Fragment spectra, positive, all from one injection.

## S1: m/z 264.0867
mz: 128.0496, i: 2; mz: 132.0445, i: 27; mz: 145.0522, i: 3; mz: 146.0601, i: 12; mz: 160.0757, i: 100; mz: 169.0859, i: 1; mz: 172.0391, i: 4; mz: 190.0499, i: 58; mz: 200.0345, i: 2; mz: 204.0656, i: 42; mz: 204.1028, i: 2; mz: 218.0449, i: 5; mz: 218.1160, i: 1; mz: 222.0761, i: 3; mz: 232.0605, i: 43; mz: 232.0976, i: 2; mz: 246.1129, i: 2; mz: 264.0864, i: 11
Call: Ion formula C13H14NO5+; adduct and structure open. (p = 1.00). It comes off at 359 s.
Annotated peaks: 132.0445 C8H6NO+ (loss of C5H8O4); 146.0601 C9H8NO+ (loss of C4H6O4); 160.0757 C10H10NO+ (loss of C3H4O4); 190.0499 C10H8NO3+ (loss of C3H6O2); 204.0656 C11H10NO3+ (loss of C2H4O2); 218.0449 C11H8NO4+ (loss of C2H6O); 232.0605 C12H10NO4+ (loss of CH4O); 264.0864 C13H14NO5+ precursor

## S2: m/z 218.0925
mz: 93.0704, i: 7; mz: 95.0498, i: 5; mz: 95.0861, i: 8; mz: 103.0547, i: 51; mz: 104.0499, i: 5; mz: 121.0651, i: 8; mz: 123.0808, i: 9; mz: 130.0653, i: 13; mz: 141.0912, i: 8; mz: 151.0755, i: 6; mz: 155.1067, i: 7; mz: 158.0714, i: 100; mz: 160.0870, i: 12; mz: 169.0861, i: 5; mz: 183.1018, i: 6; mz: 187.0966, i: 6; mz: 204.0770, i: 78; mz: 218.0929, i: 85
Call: C11H12N3O2+; most likely C11H11N3O2 as [M+H]+. No structure assigned. Likely class: Diazanaphthalenes. (p = 0.96). It comes off at 360 s.
Annotated peaks: 93.0704 C7H9+ (loss of C4H3N3O2); 95.0498 C6H7O+ (loss of C5H5N3O); 103.0547 C8H7+ (loss of C3H5N3O2); 104.0499 C7H6N+ (loss of C4H6N2O2); 121.0651 C8H9O+ (loss of C3H3N3O); 123.0808 C8H11O+ (loss of C3HN3O); 130.0653 C9H8N+ (loss of C2H4N2O2); 151.0755 C9H11O2+ (loss of C2HN3); 158.0714 C9H8N3+ (loss of C2H4O2); 160.0870 C9H10N3+ (loss of C2H2O2); 204.0770 C10H10N3O2+ (loss of CH2); 218.0929 C11H12N3O2+ precursor
Possible structures for C11H11N3O2 [M+H]+ (probability): COC(=O)c1nnc2cc(C)c(C)cc2n1 (in silico) 14%; other 86%

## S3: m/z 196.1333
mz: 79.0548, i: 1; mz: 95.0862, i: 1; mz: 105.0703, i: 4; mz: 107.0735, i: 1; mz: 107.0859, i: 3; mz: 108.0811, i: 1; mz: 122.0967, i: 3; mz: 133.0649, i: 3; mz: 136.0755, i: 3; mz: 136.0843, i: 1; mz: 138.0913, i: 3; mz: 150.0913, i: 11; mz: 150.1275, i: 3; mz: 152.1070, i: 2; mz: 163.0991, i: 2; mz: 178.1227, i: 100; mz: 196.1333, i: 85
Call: Ion formula C11H18NO2+; adduct and structure open. (p = 1.00). It comes off at 362 s.
Annotated peaks: 150.0913 C9H12NO+ (loss of C2H6O); 178.1227 C11H16NO+ (loss of H2O); 196.1333 C11H18NO2+ precursor

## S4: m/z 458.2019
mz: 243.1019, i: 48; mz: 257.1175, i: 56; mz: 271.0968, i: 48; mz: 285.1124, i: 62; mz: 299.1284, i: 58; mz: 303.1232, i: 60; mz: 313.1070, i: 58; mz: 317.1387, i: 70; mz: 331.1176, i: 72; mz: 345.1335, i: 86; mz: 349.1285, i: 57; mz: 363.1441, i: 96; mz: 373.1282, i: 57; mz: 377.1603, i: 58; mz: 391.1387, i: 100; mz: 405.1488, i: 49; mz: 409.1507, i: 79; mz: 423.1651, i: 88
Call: C21H32NO10+; most likely C21H28O10 as [M+NH4]+. No structure assigned. (p = 0.98). It comes off at 365 s.
Annotated peaks: 243.1019 C15H15O3+; 299.1284 C18H19O4+ (loss of C3H13NO6); 313.1070 C18H17O5+ (loss of C3H15NO5); 317.1387 C18H21O5+ (loss of C3H11NO5); 331.1176 C18H19O6+ (loss of C3H13NO4); 345.1335 C19H21O6+ (loss of C2H11NO4); 349.1285 C18H21O7+ (loss of C3H11NO3); 363.1441 C19H23O7+ (loss of C2H9NO3); 373.1282 C20H21O7+ (loss of CH11NO3); 377.1603 C20H25O7+ (loss of CH7NO3); 391.1387 C20H23O8+ (loss of CH9NO2); 409.1507 C20H25O9+ (loss of CH7NO); 423.1651 C21H27O9+ (loss of H2O + NH3)

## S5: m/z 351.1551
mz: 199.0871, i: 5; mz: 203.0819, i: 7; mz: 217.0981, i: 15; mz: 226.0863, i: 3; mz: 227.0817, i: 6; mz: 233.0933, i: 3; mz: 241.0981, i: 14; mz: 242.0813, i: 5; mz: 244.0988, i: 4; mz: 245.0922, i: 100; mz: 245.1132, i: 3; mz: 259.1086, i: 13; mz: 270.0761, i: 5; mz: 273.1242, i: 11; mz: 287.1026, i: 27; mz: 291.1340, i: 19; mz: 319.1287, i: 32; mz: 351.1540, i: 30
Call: Ion formula C17H23N2O6+; adduct and structure open. (p = 0.98). It comes off at 366 s.
Annotated peaks: 199.0871 C12H11N2O+ (loss of C5H12O5); 203.0819 C11H11N2O2+ (loss of C6H12O4); 217.0981 C12H13N2O2+ (loss of C5H10O4); 241.0981 C14H13N2O2+ (loss of C3H10O4); 242.0813 C14H12NO3+ (loss of C3H11NO3); 245.0922 C13H13N2O3+ (loss of C4H10O3); 259.1086 C14H15N2O3+ (loss of C3H8O3); 270.0761 C15H12NO4+ (loss of C2H11NO2); 273.1242 C15H17N2O3+ (loss of C2H6O3); 287.1026 C15H15N2O4+ (loss of C2H8O2); 291.1340 C15H19N2O4+ (loss of C2H4O2); 319.1287 C16H19N2O5+ (loss of CH4O); 351.1540 C17H23N2O6+ precursor

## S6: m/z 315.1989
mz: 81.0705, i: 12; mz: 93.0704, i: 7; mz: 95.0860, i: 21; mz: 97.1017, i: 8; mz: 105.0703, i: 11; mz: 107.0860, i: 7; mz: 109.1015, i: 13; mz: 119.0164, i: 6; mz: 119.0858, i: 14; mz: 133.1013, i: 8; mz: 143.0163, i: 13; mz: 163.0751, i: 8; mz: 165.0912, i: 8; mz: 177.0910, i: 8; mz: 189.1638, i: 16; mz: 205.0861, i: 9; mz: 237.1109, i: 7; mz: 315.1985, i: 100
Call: Level 4: C17H31O3S+. It comes off at 367 s.
Annotated peaks: 81.0705 C6H9+; 93.0704 C7H9+; 95.0860 C7H11+; 97.1017 C7H13+; 105.0703 C8H9+; 107.0860 C8H11+; 109.1015 C8H13+; 119.0164 C4H7O2S+ (loss of C13H24O); 119.0858 C9H11+ (loss of C8H20O3S); 133.1013 C10H13+ (loss of C7H18O3S); 143.0163 C6H7O2S+ (loss of C11H24O); 163.0751 C10H11O2+ (loss of C7H20OS); 165.0912 C10H13O2+ (loss of C7H18OS); 189.1638 C14H21+ (loss of C3H10O3S); 315.1985 C17H31O3S+ precursor

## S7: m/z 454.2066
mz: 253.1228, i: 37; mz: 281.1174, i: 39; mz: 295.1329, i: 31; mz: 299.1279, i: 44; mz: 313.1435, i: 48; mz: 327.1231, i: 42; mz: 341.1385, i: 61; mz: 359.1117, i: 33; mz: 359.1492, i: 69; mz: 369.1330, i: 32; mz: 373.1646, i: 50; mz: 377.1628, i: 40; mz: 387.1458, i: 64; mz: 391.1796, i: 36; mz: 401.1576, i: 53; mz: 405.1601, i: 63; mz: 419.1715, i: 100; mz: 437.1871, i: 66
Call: C22H32NO9+; most likely C22H28O9 as [M+NH4]+. No structure assigned. (p = 0.98). It comes off at 368 s.
Annotated peaks: 295.1329 C19H19O3+ (loss of C3H13NO6); 313.1435 C19H21O4+ (loss of C3H11NO5); 327.1231 C19H19O5+ (loss of C3H13NO4); 341.1385 C20H21O5+ (loss of C2H11NO4); 359.1492 C20H23O6+ (loss of C2H9NO3); 369.1330 C21H21O6+ (loss of CH11NO3); 373.1646 C21H25O6+ (loss of CH7NO3); 387.1458 C21H23O7+ (loss of CH9NO2); 419.1715 C22H27O8+ (loss of H2O + NH3)

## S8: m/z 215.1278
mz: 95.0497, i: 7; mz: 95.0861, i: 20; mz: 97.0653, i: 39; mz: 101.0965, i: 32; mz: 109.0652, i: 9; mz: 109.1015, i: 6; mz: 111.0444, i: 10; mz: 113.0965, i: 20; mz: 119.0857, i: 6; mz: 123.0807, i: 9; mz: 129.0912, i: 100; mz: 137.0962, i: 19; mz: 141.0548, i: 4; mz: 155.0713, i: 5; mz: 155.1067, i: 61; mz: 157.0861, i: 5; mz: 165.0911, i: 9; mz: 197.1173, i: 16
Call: Ion formula C11H19O4+; adduct and structure open. (p = 0.99). It comes off at 369 s.
Annotated peaks: 95.0497 C6H7O+ (loss of C5H12O3); 95.0861 C7H11+ (loss of C4H8O4); 97.0653 C6H9O+ (loss of C5H10O3); 101.0965 C6H13O+ (loss of C5H6O3); 109.0652 C7H9O+ (loss of C4H10O3); 109.1015 C8H13+ (loss of C3H6O4); 111.0444 C6H7O2+ (loss of C5H12O2); 113.0965 C7H13O+ (loss of C4H6O3); 119.0857 C9H11+ (loss of C2H8O4); 123.0807 C8H11O+ (loss of C3H8O3); 129.0912 C7H13O2+ (loss of C4H6O2); 137.0962 C9H13O+ (loss of C2H6O3); 141.0548 C7H9O3+ (loss of C4H10O); 155.0713 C8H11O3+ (loss of C3H8O); 155.1067 C9H15O2+ (loss of C2H4O2); 157.0861 C8H13O3+ (loss of C3H6O); 165.0911 C10H13O2+ (loss of CH6O2); 197.1173 C11H17O3+ (loss of H2O)

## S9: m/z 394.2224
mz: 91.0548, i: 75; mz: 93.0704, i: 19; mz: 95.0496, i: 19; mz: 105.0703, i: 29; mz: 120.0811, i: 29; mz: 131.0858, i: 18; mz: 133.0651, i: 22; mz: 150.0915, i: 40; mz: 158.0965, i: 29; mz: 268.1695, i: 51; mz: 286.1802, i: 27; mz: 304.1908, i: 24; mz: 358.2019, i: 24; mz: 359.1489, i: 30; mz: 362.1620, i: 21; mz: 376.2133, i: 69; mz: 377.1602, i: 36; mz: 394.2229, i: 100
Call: C21H32NO6+; most likely C21H31NO6 as [M+H]+. No structure assigned. (p = 0.85). It comes off at 372 s.
Annotated peaks: 91.0548 C7H7+; 93.0704 C7H9+; 95.0496 C6H7O+; 105.0703 C8H9+; 120.0811 C8H10N+; 131.0858 C10H11+; 133.0651 C9H9O+; 150.0915 C9H12NO+; 158.0965 C11H12N+; 268.1695 C18H22NO+ (loss of C3H10O5); 286.1802 C18H24NO2+ (loss of C3H8O4); 304.1908 C18H26NO3+ (loss of C3H6O3); 358.2019 C21H28NO4+ (loss of 2 H2O); 376.2133 C21H30NO5+ (loss of H2O); 394.2229 C21H32NO6+ precursor

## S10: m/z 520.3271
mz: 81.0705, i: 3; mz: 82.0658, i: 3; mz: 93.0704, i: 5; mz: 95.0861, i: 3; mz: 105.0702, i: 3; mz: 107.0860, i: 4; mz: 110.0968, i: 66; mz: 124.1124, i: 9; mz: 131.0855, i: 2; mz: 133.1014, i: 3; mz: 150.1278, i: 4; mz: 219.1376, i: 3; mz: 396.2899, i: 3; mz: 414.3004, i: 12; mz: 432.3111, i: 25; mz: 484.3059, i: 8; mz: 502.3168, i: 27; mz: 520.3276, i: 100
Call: Ion formula C29H46NO7+; adduct and structure open. (p = 0.98). It comes off at 374 s.
Annotated peaks: 81.0705 C6H9+; 93.0704 C7H9+; 95.0861 C7H11+; 105.0702 C8H9+; 107.0860 C8H11+; 110.0968 C7H12N+; 124.1124 C8H14N+; 133.1014 C10H13+; 150.1278 C10H16N+; 414.3004 C26H40NO3+ (loss of C3H6O4); 432.3111 C26H42NO4+ (loss of C3H4O3); 484.3059 C29H42NO5+ (loss of 2 H2O); 502.3168 C29H44NO6+ (loss of H2O); 520.3276 C29H46NO7+ precursor

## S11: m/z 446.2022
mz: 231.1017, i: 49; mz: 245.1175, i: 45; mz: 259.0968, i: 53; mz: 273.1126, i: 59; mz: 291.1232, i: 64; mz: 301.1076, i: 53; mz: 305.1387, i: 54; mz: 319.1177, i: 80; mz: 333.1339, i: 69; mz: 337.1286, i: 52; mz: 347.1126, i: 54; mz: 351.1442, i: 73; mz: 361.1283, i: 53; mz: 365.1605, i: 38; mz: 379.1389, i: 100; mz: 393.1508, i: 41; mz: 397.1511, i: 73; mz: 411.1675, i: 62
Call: C20H32NO10+; most likely C20H28O10 as [M+NH4]+. No structure assigned. (p = 0.99). It comes off at 374 s.
Annotated peaks: 231.1017 C14H15O3+; 245.1175 C15H17O3+; 301.1076 C17H17O5+ (loss of C3H15NO5); 305.1387 C17H21O5+ (loss of C3H11NO5); 319.1177 C17H19O6+ (loss of C3H13NO4); 333.1339 C18H21O6+ (loss of C2H11NO4); 337.1286 C17H21O7+ (loss of C3H11NO3); 347.1126 C18H19O7+ (loss of C2H13NO3); 351.1442 C18H23O7+ (loss of C2H9NO3); 361.1283 C19H21O7+ (loss of CH11NO3); 365.1605 C19H25O7+ (loss of CH7NO3); 379.1389 C19H23O8+ (loss of CH9NO2); 397.1511 C19H25O9+ (loss of CH7NO)

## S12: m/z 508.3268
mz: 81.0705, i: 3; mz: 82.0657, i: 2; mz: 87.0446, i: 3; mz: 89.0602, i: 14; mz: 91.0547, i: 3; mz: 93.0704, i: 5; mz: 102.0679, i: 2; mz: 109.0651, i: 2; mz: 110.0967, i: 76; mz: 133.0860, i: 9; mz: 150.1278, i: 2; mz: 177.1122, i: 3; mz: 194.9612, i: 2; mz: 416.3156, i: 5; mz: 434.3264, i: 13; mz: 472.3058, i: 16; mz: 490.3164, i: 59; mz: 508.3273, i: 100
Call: Ion formula C28H46NO7+; adduct and structure open. (p = 1.00). It comes off at 377 s.
Annotated peaks: 81.0705 C6H9+; 93.0704 C7H9+; 110.0967 C7H12N+; 416.3156 C26H42NO3+ (loss of C2H4O4); 434.3264 C26H44NO4+ (loss of C2H2O3); 472.3058 C28H42NO5+ (loss of 2 H2O); 490.3164 C28H44NO6+ (loss of H2O); 508.3273 C28H46NO7+ precursor

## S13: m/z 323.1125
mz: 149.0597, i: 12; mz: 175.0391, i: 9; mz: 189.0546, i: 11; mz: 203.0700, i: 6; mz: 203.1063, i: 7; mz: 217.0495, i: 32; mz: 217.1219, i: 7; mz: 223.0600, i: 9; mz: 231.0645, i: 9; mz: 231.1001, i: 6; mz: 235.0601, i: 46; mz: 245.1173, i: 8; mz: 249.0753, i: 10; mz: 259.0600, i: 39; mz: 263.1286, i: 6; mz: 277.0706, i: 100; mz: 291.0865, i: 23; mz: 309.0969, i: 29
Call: Ion formula C16H19O7+; adduct and structure open. (p = 1.00). It comes off at 377 s.
Annotated peaks: 149.0597 C9H9O2+ (loss of C7H10O5); 175.0391 C10H7O3+ (loss of C6H12O4); 189.0546 C11H9O3+ (loss of C5H10O4); 203.0700 C12H11O3+ (loss of C4H8O4); 203.1063 C13H15O2+ (loss of C3H4O5); 217.0495 C12H9O4+ (loss of C4H10O3); 217.1219 C14H17O2+ (loss of C2H2O5); 223.0600 C11H11O5+ (loss of C5H8O2); 235.0601 C12H11O5+ (loss of C4H8O2); 245.1173 C15H17O3+ (loss of CH2O4); 249.0753 C13H13O5+ (loss of C3H6O2); 259.0600 C14H11O5+ (loss of C2H8O2); 277.0706 C14H13O6+ (loss of C2H6O); 291.0865 C15H15O6+ (loss of CH4O); 309.0969 C15H17O7+ (loss of CH2)

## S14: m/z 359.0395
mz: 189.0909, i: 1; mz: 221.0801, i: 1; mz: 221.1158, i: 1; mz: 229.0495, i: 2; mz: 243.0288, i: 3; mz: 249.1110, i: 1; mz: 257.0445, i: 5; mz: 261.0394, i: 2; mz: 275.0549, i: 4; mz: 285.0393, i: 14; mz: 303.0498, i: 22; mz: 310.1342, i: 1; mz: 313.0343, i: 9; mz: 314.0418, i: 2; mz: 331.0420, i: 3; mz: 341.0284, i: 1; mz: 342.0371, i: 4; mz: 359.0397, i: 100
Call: C17H11O9+; most likely C17H10O9 as [M+H]+. No structure assigned. (p = 0.85). It comes off at 378 s.
Annotated peaks: 229.0495 C13H9O4+ (loss of C4H2O5); 243.0288 C13H7O5+ (loss of C4H4O4); 257.0445 C14H9O5+ (loss of C3H2O4); 261.0394 C13H9O6+ (loss of C4H2O3); 275.0549 C14H11O6+ (loss of C3O3); 285.0393 C15H9O6+ (loss of C2H2O3); 303.0498 C15H11O7+ (loss of C2O2); 313.0343 C16H9O7+ (loss of CH2O2); 341.0284 C17H9O8+ (loss of H2O); 342.0371 C17H10O8+•; 359.0397 C17H11O9+ precursor

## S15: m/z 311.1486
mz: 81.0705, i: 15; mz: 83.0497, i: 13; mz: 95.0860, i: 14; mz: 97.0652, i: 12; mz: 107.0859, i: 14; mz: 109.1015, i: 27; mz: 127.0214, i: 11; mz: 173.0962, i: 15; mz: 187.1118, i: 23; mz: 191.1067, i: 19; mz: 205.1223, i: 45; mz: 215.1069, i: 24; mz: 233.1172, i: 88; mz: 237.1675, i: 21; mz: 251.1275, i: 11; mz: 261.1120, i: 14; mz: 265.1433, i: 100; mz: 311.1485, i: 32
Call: C16H23O6+; most likely C16H22O6 as [M+H]+. No structure assigned. (p = 0.97). It comes off at 379 s.
Annotated peaks: 81.0705 C6H9+; 83.0497 C5H7O+; 95.0860 C7H11+; 97.0652 C6H9O+; 107.0859 C8H11+; 109.1015 C8H13+; 173.0962 C12H13O+ (loss of C4H10O5); 187.1118 C13H15O+ (loss of C3H8O5); 191.1067 C12H15O2+ (loss of C4H8O4); 205.1223 C13H17O2+ (loss of C3H6O4); 215.1069 C14H15O2+ (loss of C2H8O4); 233.1172 C14H17O3+ (loss of C2H6O3); 251.1275 C14H19O4+ (loss of C2H4O2); 261.1120 C15H17O4+ (loss of CH6O2); 265.1433 C15H21O4+ (loss of CH2O2); 311.1485 C16H23O6+ precursor

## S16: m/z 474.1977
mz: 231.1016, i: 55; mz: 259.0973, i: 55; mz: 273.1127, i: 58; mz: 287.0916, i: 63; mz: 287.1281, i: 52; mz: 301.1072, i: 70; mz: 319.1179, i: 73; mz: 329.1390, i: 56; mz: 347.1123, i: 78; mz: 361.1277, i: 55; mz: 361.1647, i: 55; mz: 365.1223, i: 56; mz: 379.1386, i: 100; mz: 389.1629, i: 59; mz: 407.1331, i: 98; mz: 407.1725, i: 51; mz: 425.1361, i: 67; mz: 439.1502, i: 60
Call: C21H32NO11+; most likely C21H28O11 as [M+NH4]+. No structure assigned. (p = 0.91). It comes off at 385 s.
Annotated peaks: 231.1016 C14H15O3+; 259.0973 C15H15O4+; 329.1390 C19H21O5+ (loss of C2H11NO6); 347.1123 C18H19O7+ (loss of C3H13NO4); 361.1277 C19H21O7+ (loss of C2H11NO4); 361.1647 C20H25O6+ (loss of CH7NO5); 365.1223 C18H21O8+ (loss of C3H11NO3); 379.1386 C19H23O8+ (loss of C2H9NO3); 407.1331 C20H23O9+ (loss of CH9NO2)

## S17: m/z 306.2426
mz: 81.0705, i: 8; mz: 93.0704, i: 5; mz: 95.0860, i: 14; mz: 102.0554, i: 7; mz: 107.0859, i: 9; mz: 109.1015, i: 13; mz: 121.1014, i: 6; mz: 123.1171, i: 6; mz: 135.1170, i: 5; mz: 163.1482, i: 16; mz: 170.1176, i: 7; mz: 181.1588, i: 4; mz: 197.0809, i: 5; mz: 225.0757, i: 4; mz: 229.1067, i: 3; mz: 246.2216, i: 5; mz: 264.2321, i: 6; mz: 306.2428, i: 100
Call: Ion formula C19H32NO2+; adduct and structure open. (p = 0.99). It comes off at 390 s.
Annotated peaks: 81.0705 C6H9+; 93.0704 C7H9+; 95.0860 C7H11+; 102.0554 C4H8NO2+; 107.0859 C8H11+ (loss of C11H21NO2); 109.1015 C8H13+ (loss of C11H19NO2); 121.1014 C9H13+ (loss of C10H19NO2); 123.1171 C9H15+ (loss of C10H17NO2); 135.1170 C10H15+ (loss of C9H17NO2); 163.1482 C12H19+ (loss of C7H13NO2); 170.1176 C9H16NO2+ (loss of C10H16); 181.1588 C12H21O+ (loss of C7H11NO); 246.2216 C17H28N+ (loss of C2H4O2); 264.2321 C17H30NO+ (loss of C2H2O); 306.2428 C19H32NO2+ precursor

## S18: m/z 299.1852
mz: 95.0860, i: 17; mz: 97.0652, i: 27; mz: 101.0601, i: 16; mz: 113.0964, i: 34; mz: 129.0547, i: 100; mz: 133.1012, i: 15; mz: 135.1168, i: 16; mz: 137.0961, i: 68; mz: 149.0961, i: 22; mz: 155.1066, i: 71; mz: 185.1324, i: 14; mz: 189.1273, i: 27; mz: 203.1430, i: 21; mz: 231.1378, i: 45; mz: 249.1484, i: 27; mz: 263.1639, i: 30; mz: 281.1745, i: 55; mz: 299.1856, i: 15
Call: Ion formula C16H27O5+; adduct and structure open. (p = 1.00). It comes off at 391 s.
Annotated peaks: 95.0860 C7H11+; 97.0652 C6H9O+; 101.0601 C5H9O2+ (loss of C11H18O3); 113.0964 C7H13O+ (loss of C9H14O4); 129.0547 C6H9O3+ (loss of C10H18O2); 133.1012 C10H13+ (loss of C6H14O5); 135.1168 C10H15+ (loss of C6H12O5); 137.0961 C9H13O+ (loss of C7H14O4); 149.0961 C10H13O+ (loss of C6H14O4); 155.1066 C9H15O2+ (loss of C7H12O3); 185.1324 C14H17+ (loss of C2H10O5); 189.1273 C13H17O+ (loss of C3H10O4); 203.1430 C14H19O+ (loss of C2H8O4); 231.1378 C15H19O2+ (loss of CH8O3); 249.1484 C15H21O3+ (loss of CH6O2); 263.1639 C16H23O3+ (loss of 2 H2O); 281.1745 C16H25O4+ (loss of H2O); 299.1856 C16H27O5+ precursor

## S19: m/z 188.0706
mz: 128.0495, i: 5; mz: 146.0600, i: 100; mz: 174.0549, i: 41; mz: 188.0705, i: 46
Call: Ion formula C11H10NO2+; adduct and structure open. (p = 1.00). It comes off at 391 s.
Annotated peaks: 128.0495 C9H6N+ (loss of C2H4O2); 146.0600 C9H8NO+ (loss of C2H2O); 174.0549 C10H8NO2+ (loss of CH2); 188.0705 C11H10NO2+ precursor

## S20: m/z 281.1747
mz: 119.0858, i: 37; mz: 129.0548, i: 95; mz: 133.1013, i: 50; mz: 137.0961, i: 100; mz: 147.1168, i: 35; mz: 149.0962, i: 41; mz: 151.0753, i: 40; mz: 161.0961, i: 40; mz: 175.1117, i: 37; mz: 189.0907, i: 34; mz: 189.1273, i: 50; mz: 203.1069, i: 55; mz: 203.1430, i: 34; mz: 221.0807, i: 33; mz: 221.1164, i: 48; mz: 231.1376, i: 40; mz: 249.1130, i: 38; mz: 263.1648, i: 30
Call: Ion formula C16H25O4+; adduct and structure open. (p = 1.00). It comes off at 393 s.
Annotated peaks: 119.0858 C9H11+ (loss of C7H14O4); 129.0548 C6H9O3+ (loss of C10H16O); 133.1013 C10H13+ (loss of C6H12O4); 137.0961 C9H13O+ (loss of C7H12O3); 147.1168 C11H15+ (loss of C5H10O4); 149.0962 C10H13O+ (loss of C6H12O3); 151.0753 C9H11O2+ (loss of C7H14O2); 161.0961 C11H13O+ (loss of C5H12O3); 175.1117 C12H15O+ (loss of C4H10O3); 189.1273 C13H17O+ (loss of C3H8O3); 203.1069 C13H15O2+ (loss of C3H10O2); 203.1430 C14H19O+ (loss of C2H6O3); 231.1376 C15H19O2+ (loss of CH6O2); 263.1648 C16H23O3+ (loss of H2O)

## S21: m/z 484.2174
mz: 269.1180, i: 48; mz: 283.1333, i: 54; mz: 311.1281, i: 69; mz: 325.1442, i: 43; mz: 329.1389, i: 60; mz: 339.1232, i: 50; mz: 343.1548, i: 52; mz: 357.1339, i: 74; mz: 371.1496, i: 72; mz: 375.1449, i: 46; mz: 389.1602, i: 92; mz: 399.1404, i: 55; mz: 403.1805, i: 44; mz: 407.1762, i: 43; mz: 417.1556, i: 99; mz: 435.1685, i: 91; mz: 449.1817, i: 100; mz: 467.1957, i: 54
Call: Ion formula C23H34NO10+; adduct and structure open. (p = 1.00). It comes off at 400 s.
Annotated peaks: 325.1442 C20H21O4+ (loss of C3H13NO6); 339.1232 C20H19O5+ (loss of C3H15NO5); 343.1548 C20H23O5+ (loss of C3H11NO5); 357.1339 C20H21O6+ (loss of C3H13NO4); 371.1496 C21H23O6+ (loss of C2H11NO4); 375.1449 C20H23O7+ (loss of C3H11NO3); 389.1602 C21H25O7+ (loss of C2H9NO3); 417.1556 C22H25O8+ (loss of CH9NO2); 449.1817 C23H29O9+ (loss of H2O + NH3)

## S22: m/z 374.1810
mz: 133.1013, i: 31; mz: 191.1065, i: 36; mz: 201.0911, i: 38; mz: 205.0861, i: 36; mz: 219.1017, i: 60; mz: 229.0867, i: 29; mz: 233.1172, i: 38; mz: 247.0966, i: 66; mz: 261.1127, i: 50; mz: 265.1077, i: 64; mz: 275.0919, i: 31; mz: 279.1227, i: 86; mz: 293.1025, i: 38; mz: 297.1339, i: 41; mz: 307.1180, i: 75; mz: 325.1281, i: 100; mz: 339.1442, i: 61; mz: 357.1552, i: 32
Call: C17H28NO8+; most likely C17H24O8 as [M+NH4]+. No structure assigned. (p = 0.98). It comes off at 401 s.
Annotated peaks: 133.1013 C10H13+; 191.1065 C12H15O2+ (loss of C5H13NO6); 201.0911 C13H13O2+ (loss of C4H15NO6); 205.0861 C12H13O3+ (loss of C5H15NO5); 229.0867 C14H13O3+ (loss of C3H15NO5); 233.1172 C14H17O3+ (loss of C3H11NO5); 247.0966 C14H15O4+ (loss of C3H13NO4); 261.1127 C15H17O4+ (loss of C2H11NO4); 265.1077 C14H17O5+ (loss of C3H11NO3); 275.0919 C15H15O5+ (loss of C2H13NO3); 279.1227 C15H19O5+ (loss of C2H9NO3); 293.1025 C15H17O6+ (loss of C2H11NO2); 297.1339 C15H21O6+ (loss of C2H7NO2); 307.1180 C16H19O6+ (loss of CH9NO2); 325.1281 C16H21O7+ (loss of CH7NO); 339.1442 C17H23O7+ (loss of H2O + NH3); 357.1552 C17H25O8+ (loss of NH3)

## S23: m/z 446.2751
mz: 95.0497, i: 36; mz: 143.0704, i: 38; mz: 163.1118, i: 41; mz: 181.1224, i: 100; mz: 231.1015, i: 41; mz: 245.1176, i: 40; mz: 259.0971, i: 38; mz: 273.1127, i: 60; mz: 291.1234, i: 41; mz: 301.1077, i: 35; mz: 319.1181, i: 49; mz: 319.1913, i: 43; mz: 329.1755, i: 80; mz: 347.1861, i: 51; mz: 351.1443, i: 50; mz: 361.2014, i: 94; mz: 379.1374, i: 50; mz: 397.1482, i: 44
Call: C22H40NO8+; most likely C22H36O8 as [M+NH4]+. No structure assigned. (p = 0.94). It comes off at 405 s.
Annotated peaks: 95.0497 C6H7O+; 143.0704 C7H11O3+; 163.1118 C11H15O+; 181.1224 C11H17O2+; 231.1015 C14H15O3+; 245.1176 C15H17O3+; 319.1913 C19H27O4+ (loss of C3H13NO4); 329.1755 C20H25O4+ (loss of C2H15NO4); 347.1861 C20H27O5+ (loss of C2H13NO3); 361.2014 C21H29O5+ (loss of CH11NO3)

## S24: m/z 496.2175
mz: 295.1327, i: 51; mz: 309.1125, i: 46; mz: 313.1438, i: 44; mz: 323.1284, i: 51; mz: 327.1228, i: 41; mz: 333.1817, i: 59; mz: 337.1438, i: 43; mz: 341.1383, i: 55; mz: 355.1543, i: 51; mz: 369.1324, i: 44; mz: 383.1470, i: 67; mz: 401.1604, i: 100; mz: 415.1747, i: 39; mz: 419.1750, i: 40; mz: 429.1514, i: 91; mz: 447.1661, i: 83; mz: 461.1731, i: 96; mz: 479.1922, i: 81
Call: C24H34NO10+; most likely C24H30O10 as [M+NH4]+. No structure assigned. (p = 0.95). It comes off at 410 s.
Annotated peaks: 313.1438 C19H21O4+ (loss of C5H13NO6); 337.1438 C21H21O4+ (loss of C3H13NO6); 355.1543 C21H23O5+ (loss of C3H11NO5); 369.1324 C21H21O6+ (loss of C3H13NO4); 401.1604 C22H25O7+ (loss of C2H9NO3); 415.1747 C23H27O7+ (loss of CH7NO3); 447.1661 C23H27O9+ (loss of CH7NO); 479.1922 C24H31O10+ (loss of NH3)

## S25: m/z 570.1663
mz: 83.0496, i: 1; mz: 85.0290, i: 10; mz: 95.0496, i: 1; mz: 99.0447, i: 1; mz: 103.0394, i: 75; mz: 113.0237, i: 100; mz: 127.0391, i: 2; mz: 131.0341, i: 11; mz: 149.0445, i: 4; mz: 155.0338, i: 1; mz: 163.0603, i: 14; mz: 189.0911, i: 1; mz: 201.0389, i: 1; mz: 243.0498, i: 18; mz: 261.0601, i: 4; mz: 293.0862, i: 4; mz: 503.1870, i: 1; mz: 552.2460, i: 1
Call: Ion formula C21H32NO17+; adduct and structure open. Likely class: Carboxylic acids and derivatives. (p = 0.92). It comes off at 412 s.
Annotated peaks: 85.0290 C4H5O2+; 103.0394 C4H7O3+; 113.0237 C5H5O3+; 131.0341 C5H7O4+; 149.0445 C5H9O5+; 163.0603 C6H11O5+; 243.0498 C10H11O7+

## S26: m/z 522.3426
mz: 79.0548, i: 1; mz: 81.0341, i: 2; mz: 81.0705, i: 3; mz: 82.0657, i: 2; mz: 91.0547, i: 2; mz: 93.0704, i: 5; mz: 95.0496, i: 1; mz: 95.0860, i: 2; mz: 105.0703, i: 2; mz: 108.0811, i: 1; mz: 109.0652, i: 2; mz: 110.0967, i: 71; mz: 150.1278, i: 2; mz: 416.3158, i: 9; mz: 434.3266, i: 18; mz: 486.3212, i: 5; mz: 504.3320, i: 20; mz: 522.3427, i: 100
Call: Ion formula C29H48NO7+; adduct and structure open. (p = 0.99). It comes off at 417 s.
Annotated peaks: 93.0704 C7H9+; 110.0967 C7H12N+; 416.3158 C26H42NO3+ (loss of C3H6O4); 434.3266 C26H44NO4+ (loss of C3H4O3); 486.3212 C29H44NO5+ (loss of 2 H2O); 504.3320 C29H46NO6+ (loss of H2O); 522.3427 C29H48NO7+ precursor

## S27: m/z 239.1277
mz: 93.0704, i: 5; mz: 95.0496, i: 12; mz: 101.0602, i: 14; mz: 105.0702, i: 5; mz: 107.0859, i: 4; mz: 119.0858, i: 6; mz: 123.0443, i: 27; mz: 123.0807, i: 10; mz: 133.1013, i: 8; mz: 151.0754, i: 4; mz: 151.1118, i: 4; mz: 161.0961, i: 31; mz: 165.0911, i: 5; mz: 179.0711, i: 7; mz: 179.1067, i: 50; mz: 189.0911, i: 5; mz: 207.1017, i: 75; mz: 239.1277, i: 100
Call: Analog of Methyl jasmonate (CCC=CCC1C(=O)CCC1CC(=O)OC); mass difference +13.9793, +O -H2. Ion C13H19O4+, neutral C13H18O4. The scaffold is a hypothesis. It comes off at 417 s.
Annotated peaks: 93.0704 C7H9+ (loss of C6H10O4); 95.0496 C6H7O+ (loss of C7H12O3); 105.0702 C8H9+ (loss of C5H10O4); 107.0859 C8H11+ (loss of C5H8O4); 119.0858 C9H11+ (loss of C4H8O4); 123.0443 C7H7O2+ (loss of C6H12O2); 123.0807 C8H11O+ (loss of C5H8O3); 133.1013 C10H13+ (loss of C3H6O4); 151.0754 C9H11O2+ (loss of C4H8O2); 151.1118 C10H15O+ (loss of C3H4O3); 161.0961 C11H13O+ (loss of C2H6O3); 165.0911 C10H13O2+ (loss of C3H6O2); 179.0711 C10H11O3+ (loss of C3H8O); 179.1067 C11H15O2+ (loss of C2H4O2); 189.0911 C12H13O2+ (loss of CH6O2); 207.1017 C12H15O3+ (loss of CH4O); 239.1277 C13H19O4+ precursor

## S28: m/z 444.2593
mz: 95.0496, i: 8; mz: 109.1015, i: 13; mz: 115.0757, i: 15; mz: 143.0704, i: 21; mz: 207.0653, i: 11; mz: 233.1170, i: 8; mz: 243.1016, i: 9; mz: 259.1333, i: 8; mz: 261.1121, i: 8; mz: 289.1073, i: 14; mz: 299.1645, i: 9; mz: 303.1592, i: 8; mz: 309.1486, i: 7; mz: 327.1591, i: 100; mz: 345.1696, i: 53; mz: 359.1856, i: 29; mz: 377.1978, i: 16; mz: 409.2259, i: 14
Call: C22H38NO8+; most likely C22H34O8 as [M+NH4]+. No structure assigned. (p = 0.98). It comes off at 425 s.
Annotated peaks: 95.0496 C6H7O+; 109.1015 C8H13+; 115.0757 C6H11O2+; 143.0704 C7H11O3+; 207.0653 C11H11O4+; 233.1170 C14H17O3+; 243.1016 C15H15O3+; 299.1645 C19H23O3+ (loss of C3H15NO5); 327.1591 C20H23O4+ (loss of C2H15NO4); 345.1696 C20H25O5+ (loss of C2H13NO3); 359.1856 C21H27O5+ (loss of CH11NO3); 377.1978 C21H29O6+ (loss of CH9NO2)

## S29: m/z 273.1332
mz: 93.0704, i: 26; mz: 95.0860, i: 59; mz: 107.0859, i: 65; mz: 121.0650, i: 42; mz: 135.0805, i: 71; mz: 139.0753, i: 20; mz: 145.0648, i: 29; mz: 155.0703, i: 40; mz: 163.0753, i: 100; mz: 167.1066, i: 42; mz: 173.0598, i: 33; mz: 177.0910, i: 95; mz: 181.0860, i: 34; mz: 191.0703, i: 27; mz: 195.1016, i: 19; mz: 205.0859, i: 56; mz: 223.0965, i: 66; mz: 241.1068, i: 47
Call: C13H21O6+; most likely C13H20O6 as [M+H]+. No structure assigned. (p = 0.98). It comes off at 427 s.
Annotated peaks: 93.0704 C7H9+ (loss of C6H12O6); 95.0860 C7H11+ (loss of C6H10O6); 107.0859 C8H11+ (loss of C5H10O6); 121.0650 C8H9O+ (loss of C5H12O5); 135.0805 C9H11O+ (loss of C4H10O5); 139.0753 C8H11O2+ (loss of C5H10O4); 145.0648 C10H9O+ (loss of C3H12O5); 155.0703 C8H11O3+ (loss of C5H10O3); 163.0753 C10H11O2+ (loss of C3H10O4); 167.1066 C10H15O2+ (loss of C3H6O4); 173.0598 C11H9O2+ (loss of C2H12O4); 177.0910 C11H13O2+ (loss of C2H8O4); 181.0860 C10H13O3+ (loss of C3H8O3); 191.0703 C11H11O3+ (loss of C2H10O3); 195.1016 C11H15O3+ (loss of C2H6O3); 205.0859 C12H13O3+ (loss of CH8O3); 223.0965 C12H15O4+ (loss of CH6O2); 241.1068 C12H17O5+ (loss of CH4O)

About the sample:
Source given for the study: environmental samples
Acquired on: Q Exactive
Extract: solid-phase extraction, PPL cartridge
Setting: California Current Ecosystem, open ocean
Material: seawater dissolved organic matter
Project: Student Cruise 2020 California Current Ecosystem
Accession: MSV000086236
